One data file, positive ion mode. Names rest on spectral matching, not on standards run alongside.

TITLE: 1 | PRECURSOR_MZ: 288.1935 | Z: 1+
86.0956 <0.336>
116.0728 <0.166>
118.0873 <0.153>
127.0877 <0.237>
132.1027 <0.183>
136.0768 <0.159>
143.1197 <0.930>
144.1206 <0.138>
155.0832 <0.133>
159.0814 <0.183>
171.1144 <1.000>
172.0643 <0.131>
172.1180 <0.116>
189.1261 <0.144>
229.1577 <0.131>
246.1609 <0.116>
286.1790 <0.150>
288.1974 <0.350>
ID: C13H26N3O4+; most likely C13H25N3O4 as [M+H]+. No structure assigned. Confidence 0.97. Retention time: 1.9 min.
Ranked candidates for C13H25N3O4 [M+H]+: Gly-Leu-Val, CC(C)CC(NC(=O)CN)C(=O)NC(C(=O)O)C(C)C 6%; Gly-Ile-Val, CCC(C)C(NC(=O)CN)C(=O)NC(C(=O)O)C(C)C 4%; other 90%
Peak assignments: 86.0956 C5H12N+; 118.0873 C5H12NO2+; 127.0877 C6H11N2O+; 132.1027 C6H14NO2+; 136.0768 C8H10NO+; 143.1197 C7H15N2O+; 155.0832 C7H11N2O2+; 159.0814 C11H11O+; 171.1144 C8H15N2O2+; 229.1577 C11H21N2O3+

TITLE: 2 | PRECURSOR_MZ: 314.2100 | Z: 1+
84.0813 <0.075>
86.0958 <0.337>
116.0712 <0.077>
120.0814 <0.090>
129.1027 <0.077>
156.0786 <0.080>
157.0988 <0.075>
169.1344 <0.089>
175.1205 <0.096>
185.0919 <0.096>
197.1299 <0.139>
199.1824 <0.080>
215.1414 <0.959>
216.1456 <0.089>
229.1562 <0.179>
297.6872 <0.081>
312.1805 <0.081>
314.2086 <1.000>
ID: C15H28N3O4+; most likely C15H27N3O4 as [M+H]+. No structure assigned. Confidence 0.91. Retention time: 2.0 min.
Peak assignments: 84.0813 C5H10N+; 86.0958 C5H12N+; 116.0712 C5H10NO2+; 120.0814 C8H10N+; 129.1027 C6H13N2O+; 157.0988 C7H13N2O2+; 169.1344 C9H17N2O+; 185.0919 C8H13N2O3+; 197.1299 C10H17N2O2+; 199.1824 C11H23N2O+; 215.1414 C10H19N2O3+; 229.1562 C11H21N2O3+; 314.2086 precursor

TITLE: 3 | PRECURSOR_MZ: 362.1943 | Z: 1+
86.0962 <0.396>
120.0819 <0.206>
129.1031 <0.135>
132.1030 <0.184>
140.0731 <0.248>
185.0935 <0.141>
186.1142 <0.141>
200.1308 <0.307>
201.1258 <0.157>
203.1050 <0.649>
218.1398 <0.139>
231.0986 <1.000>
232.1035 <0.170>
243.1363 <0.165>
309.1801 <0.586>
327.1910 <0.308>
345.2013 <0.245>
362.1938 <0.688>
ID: C15H28N3O7+; most likely C15H27N3O7 as [M+H]+. No structure assigned. Confidence 0.92. Retention time: 2.0 min.
Peak assignments: 86.0962 C5H12N+; 120.0819 C8H10N+; 129.1031 C6H13N2O+; 132.1030 C6H14NO2+; 185.0935 C8H13N2O3+; 186.1142 C9H16NO3+; 200.1308 C10H18NO3+; 201.1258 C9H17N2O3+; 203.1050 C8H15N2O4+; 218.1398 C10H20NO4+; 231.0986 C9H15N2O5+; 243.1363 C11H19N2O4+; 362.1938 precursor

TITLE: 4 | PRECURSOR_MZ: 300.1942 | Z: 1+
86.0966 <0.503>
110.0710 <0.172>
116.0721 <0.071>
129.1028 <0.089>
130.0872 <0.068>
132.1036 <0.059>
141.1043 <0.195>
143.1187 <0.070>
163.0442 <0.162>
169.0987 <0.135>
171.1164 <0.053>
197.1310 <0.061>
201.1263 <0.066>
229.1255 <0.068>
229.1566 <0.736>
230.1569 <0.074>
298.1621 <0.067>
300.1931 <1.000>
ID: C14H26N3O4+; most likely C14H25N3O4 as [M+H]+. No structure assigned. Confidence 0.94. Retention time: 2.0 min.
Ranked candidates for C14H25N3O4 [M+H]+: Ala-Pro-Ile, CCC(C)C(NC(=O)C1CCCN1C(=O)C(C)N)C(=O)O 14%; Ala-Pro-Leu, CC(C)CC(NC(=O)C1CCCN1C(=O)C(C)N)C(=O)O 7%; other 79%
Peak assignments: 86.0966 C5H12N+; 110.0710 C5H8N3+; 116.0721 C5H10NO2+; 129.1028 C6H13N2O+; 130.0872 C6H12NO2+; 132.1036 C6H14NO2+; 141.1043 C7H13N2O+; 143.1187 C7H15N2O+; 169.0987 C8H13N2O2+; 171.1164 C13H15+; 197.1310 C10H17N2O2+; 229.1566 C11H21N2O3+; 300.1931 precursor

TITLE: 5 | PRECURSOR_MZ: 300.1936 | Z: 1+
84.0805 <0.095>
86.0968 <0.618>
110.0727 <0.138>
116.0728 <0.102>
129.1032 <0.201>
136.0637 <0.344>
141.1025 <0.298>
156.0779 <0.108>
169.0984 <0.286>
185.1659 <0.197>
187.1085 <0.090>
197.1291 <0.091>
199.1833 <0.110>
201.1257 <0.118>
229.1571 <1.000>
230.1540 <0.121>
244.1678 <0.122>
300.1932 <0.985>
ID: C14H26N3O4+; most likely C14H25N3O4 as [M+H]+. No structure assigned. Confidence 0.96. Retention time: 2.0 min.
Ranked candidates for C14H25N3O4 [M+H]+: Ala-Pro-Ile, CCC(C)C(NC(=O)C1CCCN1C(=O)C(C)N)C(=O)O 14%; Ala-Pro-Leu, CC(C)CC(NC(=O)C1CCCN1C(=O)C(C)N)C(=O)O 7%; other 79%
Peak assignments: 84.0805 C5H10N+; 86.0968 C5H12N+; 110.0727 C5H8N3+; 129.1032 C6H13N2O+; 141.1025 C7H13N2O+; 156.0779 C6H10N3O2+; 169.0984 C8H13N2O2+; 185.1659 C10H21N2O+; 187.1085 C8H15N2O3+; 197.1291 C10H17N2O2+; 201.1257 C9H17N2O3+; 229.1571 C11H21N2O3+; 244.1678 C11H22N3O3+; 300.1932 precursor

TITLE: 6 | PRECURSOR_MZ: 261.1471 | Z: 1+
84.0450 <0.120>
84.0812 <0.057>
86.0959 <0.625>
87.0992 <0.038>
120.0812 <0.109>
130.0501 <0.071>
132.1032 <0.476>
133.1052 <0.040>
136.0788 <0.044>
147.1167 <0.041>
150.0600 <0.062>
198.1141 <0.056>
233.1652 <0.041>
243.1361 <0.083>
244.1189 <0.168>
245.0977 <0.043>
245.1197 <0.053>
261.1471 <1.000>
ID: C11H21N2O5+; most likely C11H20N2O5 as [M+H]+. No structure assigned. Class: Carboxylic acids and derivatives. Confidence 0.96. Retention time: 2.0 min.
Ranked candidates for C11H20N2O5 [M+H]+: gamma-Glutamylleucine, CC(C)CC(NC(=O)CCC(N)C(=O)O)C(=O)O 19%; gamma-Glu-Ile, CCC(C)C(NC(=O)CCC(N)C(=O)O)C(=O)O 7%; other 74%
Peak assignments: 84.0450 C4H6NO+; 84.0812 C5H10N+; 86.0959 C5H12N+; 120.0812 C8H10N+; 130.0501 C5H8NO3+; 132.1032 C6H14NO2+; 198.1141 C10H16NO3+; 243.1361 C11H19N2O4+; 244.1189 C11H18NO5+; 261.1471 precursor

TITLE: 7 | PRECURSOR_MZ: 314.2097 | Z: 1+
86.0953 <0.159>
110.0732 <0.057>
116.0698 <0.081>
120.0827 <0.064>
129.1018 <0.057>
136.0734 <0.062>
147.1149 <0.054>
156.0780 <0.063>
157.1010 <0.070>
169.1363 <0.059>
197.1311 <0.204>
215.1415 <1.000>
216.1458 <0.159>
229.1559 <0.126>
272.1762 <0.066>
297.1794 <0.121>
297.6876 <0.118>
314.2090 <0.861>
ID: C15H28N3O4+; most likely C15H27N3O4 as [M+H]+. No structure assigned. Confidence 0.91. Retention time: 2.0 min.
Peak assignments: 120.0827 C8H10N+; 129.1018 C6H13N2O+; 136.0734 C3H10N3O3+; 147.1149 C6H15N2O2+; 156.0780 C6H10N3O2+; 157.1010 C12H13+; 197.1311 C10H17N2O2+; 215.1415 C10H19N2O3+; 229.1559 C11H21N2O3+; 314.2090 precursor

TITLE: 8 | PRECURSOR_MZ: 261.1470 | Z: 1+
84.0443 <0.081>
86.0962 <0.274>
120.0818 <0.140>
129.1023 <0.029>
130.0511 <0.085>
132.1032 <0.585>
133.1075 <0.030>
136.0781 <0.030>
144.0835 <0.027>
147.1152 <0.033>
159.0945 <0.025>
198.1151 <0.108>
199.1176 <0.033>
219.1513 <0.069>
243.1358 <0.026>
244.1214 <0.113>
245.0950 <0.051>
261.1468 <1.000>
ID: C11H20N2O5, [M+H]+: gamma-Glutamylleucine or an isomer (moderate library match). CC(C)CC(NC(=O)CCC(N)C(=O)O)C(=O)O. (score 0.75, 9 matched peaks). Retention time: 2.0 min.
Peak assignments: 84.0443 C4H6NO+; 86.0962 C5H12N+; 130.0511 C5H8NO3+; 132.1032 C6H14NO2+; 198.1151 C10H16NO3+; 243.1358 C11H19N2O4+; 244.1214 C11H18NO5+; 261.1468 precursor

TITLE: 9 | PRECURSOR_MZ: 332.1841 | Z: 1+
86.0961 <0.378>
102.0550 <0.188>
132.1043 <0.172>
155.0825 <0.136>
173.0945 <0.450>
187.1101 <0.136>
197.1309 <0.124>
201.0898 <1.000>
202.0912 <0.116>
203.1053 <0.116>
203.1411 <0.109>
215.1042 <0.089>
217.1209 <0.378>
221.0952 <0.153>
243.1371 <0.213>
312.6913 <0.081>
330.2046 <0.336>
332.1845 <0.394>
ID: C14H26N3O6+; most likely C14H25N3O6 as [M+H]+. No structure assigned. Confidence 0.97. Retention time: 2.0 min.
Ranked candidates for C14H25N3O6 [M+H]+: Glu-Ala-Leu, CC(C)CC(NC(=O)C(C)NC(=O)C(N)CCC(=O)O)C(=O)O 7%; Glu-Ala-Ile, CCC(C)C(NC(=O)C(C)NC(=O)C(N)CCC(=O)O)C(=O)O 4%; other 89%
Peak assignments: 86.0961 C5H12N+; 102.0550 C4H8NO2+; 155.0825 C7H11N2O2+; 173.0945 C7H13N2O3+; 187.1101 C8H15N2O3+; 197.1309 C10H17N2O2+; 201.0898 C8H13N2O4+; 203.1053 C8H15N2O4+; 203.1411 C9H19N2O3+; 215.1042 C9H15N2O4+; 217.1209 C9H17N2O4+; 221.0952 C11H13N2O3+; 243.1371 C11H19N2O4+; 332.1845 precursor

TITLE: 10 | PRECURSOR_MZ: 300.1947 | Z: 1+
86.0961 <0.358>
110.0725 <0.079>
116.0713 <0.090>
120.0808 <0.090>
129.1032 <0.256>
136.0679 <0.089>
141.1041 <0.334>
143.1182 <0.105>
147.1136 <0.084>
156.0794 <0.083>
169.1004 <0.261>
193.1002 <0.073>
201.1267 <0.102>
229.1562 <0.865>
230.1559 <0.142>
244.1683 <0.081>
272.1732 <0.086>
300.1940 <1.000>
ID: C14H26N3O4+; most likely C14H25N3O4 as [M+H]+. No structure assigned. Confidence 0.96. Retention time: 2.0 min.
Ranked candidates for C14H25N3O4 [M+H]+: Ala-Pro-Ile, CCC(C)C(NC(=O)C1CCCN1C(=O)C(C)N)C(=O)O 14%; Ala-Pro-Leu, CC(C)CC(NC(=O)C1CCCN1C(=O)C(C)N)C(=O)O 7%; other 79%
Peak assignments: 86.0961 C5H12N+; 110.0725 C5H8N3+; 116.0713 C5H10NO2+; 120.0808 C8H10N+; 129.1032 C6H13N2O+; 141.1041 C7H13N2O+; 143.1182 C7H15N2O+; 147.1136 C6H15N2O2+; 229.1562 C11H21N2O3+; 300.1940 precursor

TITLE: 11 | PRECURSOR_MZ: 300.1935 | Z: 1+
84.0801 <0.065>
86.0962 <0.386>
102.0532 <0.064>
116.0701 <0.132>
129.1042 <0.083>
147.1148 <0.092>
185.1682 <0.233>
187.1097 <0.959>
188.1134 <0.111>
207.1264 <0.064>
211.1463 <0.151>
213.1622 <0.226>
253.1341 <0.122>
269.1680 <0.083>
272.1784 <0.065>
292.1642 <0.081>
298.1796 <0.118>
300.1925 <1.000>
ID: C14H26N3O4+; most likely C14H25N3O4 as [M+H]+. No structure assigned. Confidence 0.93. Retention time: 1.9 min.
Ranked candidates for C14H25N3O4 [M+H]+: Ile-Pro-Ala, CCC(C)C(N)C(=O)N1CCCC1C(=O)NC(C)C(=O)O 14%; Leu-Pro-Ala, CC(C)CC(N)C(=O)N1CCCC1C(=O)NC(C)C(=O)O 10%; other 76%
Peak assignments: 84.0801 C5H10N+; 86.0962 C5H12N+; 116.0701 C5H10NO2+; 129.1042 C6H13N2O+; 147.1148 C6H15N2O2+; 187.1097 C8H15N2O3+; 211.1463 C11H19N2O2+; 213.1622 C11H21N2O2+; 300.1925 precursor

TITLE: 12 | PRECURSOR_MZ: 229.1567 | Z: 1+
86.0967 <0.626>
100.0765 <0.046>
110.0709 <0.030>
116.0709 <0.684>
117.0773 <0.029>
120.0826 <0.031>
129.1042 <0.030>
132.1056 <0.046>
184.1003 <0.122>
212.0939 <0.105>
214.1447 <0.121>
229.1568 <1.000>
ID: C11H21N2O3+; most likely C11H20N2O3 as [M+H]+. No structure assigned. Confidence 0.97. Retention time: 2.0 min.
Ranked candidates for C11H20N2O3 [M+H]+: H-Ile-Pro-OH, CCC(C)C(N)C(=O)N1CCCC1C(=O)O 6%; Leucylproline, CC(C)CC(N)C(=O)N1CCCC1C(=O)O 4%; other 90%
Peak assignments: 86.0967 C5H12N+; 100.0765 C5H10NO+; 116.0709 C5H10NO2+; 120.0826 C8H10N+; 129.1042 C6H13N2O+; 229.1568 precursor

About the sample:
Source: Mus musculus
Acquired on: maXis
Method: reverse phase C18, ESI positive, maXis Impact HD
Material: feces
Health: obese, CD8KO
Strain: C57Bl/6
Extract: ethanol-water (9:1)
Genotype: Cd8a knockout
Antibiotics: none
Treatment: high-fat diet
Time: 11 months
Dataset: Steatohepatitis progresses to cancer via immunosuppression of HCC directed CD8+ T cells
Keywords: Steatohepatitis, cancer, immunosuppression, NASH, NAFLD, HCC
